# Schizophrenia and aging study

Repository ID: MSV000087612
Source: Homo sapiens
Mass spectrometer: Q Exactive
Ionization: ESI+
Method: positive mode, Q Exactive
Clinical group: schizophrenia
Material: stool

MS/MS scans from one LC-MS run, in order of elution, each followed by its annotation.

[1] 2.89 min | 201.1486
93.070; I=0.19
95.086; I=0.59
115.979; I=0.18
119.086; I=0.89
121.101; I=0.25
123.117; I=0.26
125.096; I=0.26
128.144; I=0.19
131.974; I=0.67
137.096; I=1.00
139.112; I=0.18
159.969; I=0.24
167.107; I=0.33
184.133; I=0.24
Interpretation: Likely formula C11H20O3 ([M+H]+, ion C11H21O3+). (p = 0.97).
Fragment ions: 167.107 = C10H15O2+ | 139.112 = C9H15O+ | 137.096 = C9H13O+ | 125.096 = C8H13O+ | 123.117 = C9H15+ | 121.101 = C9H13+ | 119.086 = C9H11+ | 95.086 = C7H11+ | 93.070 = C7H9+

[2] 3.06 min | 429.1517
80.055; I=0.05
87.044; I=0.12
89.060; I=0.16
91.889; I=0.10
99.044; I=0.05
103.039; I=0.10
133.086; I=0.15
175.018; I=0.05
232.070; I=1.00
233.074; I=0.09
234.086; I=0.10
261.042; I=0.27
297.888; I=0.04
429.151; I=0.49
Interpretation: Ion formula C21H26NaO8+; adduct and structure open. (p = 0.92).
Fragment ions: 429.151 = C21H26NaO8+ precursor | 232.070 = C11H13NaO4+• | 133.086 = C6H13O3+ | 103.039 = C4H7O3+ | 99.044 = C5H7O2+ | 89.060 = C4H9O2+ | 87.044 = C4H7O2+

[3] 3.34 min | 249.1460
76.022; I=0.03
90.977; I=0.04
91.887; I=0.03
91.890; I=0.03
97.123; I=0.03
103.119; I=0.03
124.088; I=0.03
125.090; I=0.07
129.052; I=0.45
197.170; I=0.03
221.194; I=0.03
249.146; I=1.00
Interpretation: Likely formula C13H22O3 ([M+Na]+, ion C13H22NaO3+). Another ion of the same compound would help confirm this. (p = 0.91).
Fragment ions: 249.146 = C13H22NaO3+ precursor | 129.052 = C4H10NaO3+

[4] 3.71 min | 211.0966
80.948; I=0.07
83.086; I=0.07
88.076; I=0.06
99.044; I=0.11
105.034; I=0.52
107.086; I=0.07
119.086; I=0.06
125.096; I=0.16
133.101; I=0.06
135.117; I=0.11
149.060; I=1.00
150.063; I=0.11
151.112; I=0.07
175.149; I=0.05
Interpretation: Likely formula C11H14O4 ([M+H]+, ion C11H15O4+). Class: Benzene and substituted derivatives. (p = 0.96).
Possible structures for C11H14O4 [M+H]+ (probability): 2-(2-Hydroxyethoxy)ethyl benzoate, O=C(OCCOCCO)c1ccccc1: 0.37 | none of these: 0.63
Fragment ions: 149.060 = C9H9O2+ | 133.101 = C10H13+ | 125.096 = C8H13O+ | 119.086 = C9H11+ | 107.086 = C8H11+ | 105.034 = C7H5O+ | 99.044 = C5H7O2+ | 83.086 = C6H11+

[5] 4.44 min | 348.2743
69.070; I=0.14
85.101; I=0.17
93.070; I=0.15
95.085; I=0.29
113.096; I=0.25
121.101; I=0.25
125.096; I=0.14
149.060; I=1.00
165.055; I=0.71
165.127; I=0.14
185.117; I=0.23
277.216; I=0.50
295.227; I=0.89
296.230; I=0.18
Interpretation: Likely formula C18H34O5 ([M+NH4]+, ion C18H38NO5+). (p = 0.98).
Fragment ions: 295.227 = C18H31O3+ | 277.216 = C18H29O2+ | 185.117 = C10H17O3+ | 165.127 = C11H17O+ | 149.060 = C9H9O2+ | 125.096 = C8H13O+ | 121.101 = C9H13+ | 113.096 = C7H13O+ | 95.085 = C7H11+ | 93.070 = C7H9+ | 85.101 = C6H13+ | 69.070 = C5H9+

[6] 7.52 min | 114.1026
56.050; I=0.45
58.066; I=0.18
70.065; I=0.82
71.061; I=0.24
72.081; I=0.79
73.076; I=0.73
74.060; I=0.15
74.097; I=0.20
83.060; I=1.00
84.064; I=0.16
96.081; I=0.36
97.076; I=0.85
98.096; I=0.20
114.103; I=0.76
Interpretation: Ion formula C5H12N3+; adduct and structure open. (p = 1.00).
Fragment ions: 114.103 = C5H12N3+ precursor | 97.076 = C5H9N2+ | 83.060 = C4H7N2+ | 74.097 = C4H12N+ | 73.076 = C3H9N2+ | 72.081 = C4H10N+ | 71.061 = C3H7N2+ | 70.065 = C4H8N+ | 58.066 = C3H8N+ | 56.050 = C3H6N+

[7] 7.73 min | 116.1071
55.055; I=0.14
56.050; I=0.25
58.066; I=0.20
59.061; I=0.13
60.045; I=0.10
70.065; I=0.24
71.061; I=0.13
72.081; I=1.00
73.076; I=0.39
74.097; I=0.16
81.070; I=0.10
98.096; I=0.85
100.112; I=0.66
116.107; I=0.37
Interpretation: Ion formula C6H14NO+; adduct and structure open. (p = 1.00).
Fragment ions: 116.107 = C6H14NO+ precursor | 98.096 = C6H12N+ | 81.070 = C6H9+ | 74.097 = C4H12N+ | 72.081 = C4H10N+ | 70.065 = C4H8N+ | 60.045 = C2H6NO+ | 58.066 = C3H8N+ | 56.050 = C3H6N+ | 55.055 = C4H7+

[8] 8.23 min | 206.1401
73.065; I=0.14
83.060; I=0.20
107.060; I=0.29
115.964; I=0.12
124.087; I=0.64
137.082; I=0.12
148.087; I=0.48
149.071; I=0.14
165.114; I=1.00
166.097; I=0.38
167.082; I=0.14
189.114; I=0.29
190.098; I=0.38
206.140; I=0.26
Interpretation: Ion formula C10H16N5+; adduct and structure open. (p = 0.99).
Fragment ions: 206.140 = C10H16N5+ precursor | 189.114 = C10H13N4+ | 165.114 = C8H13N4+ | 148.087 = C8H10N3+ | 137.082 = C6H9N4+ | 124.087 = C6H10N3+ | 107.060 = C6H7N2+ | 83.060 = C4H7N2+
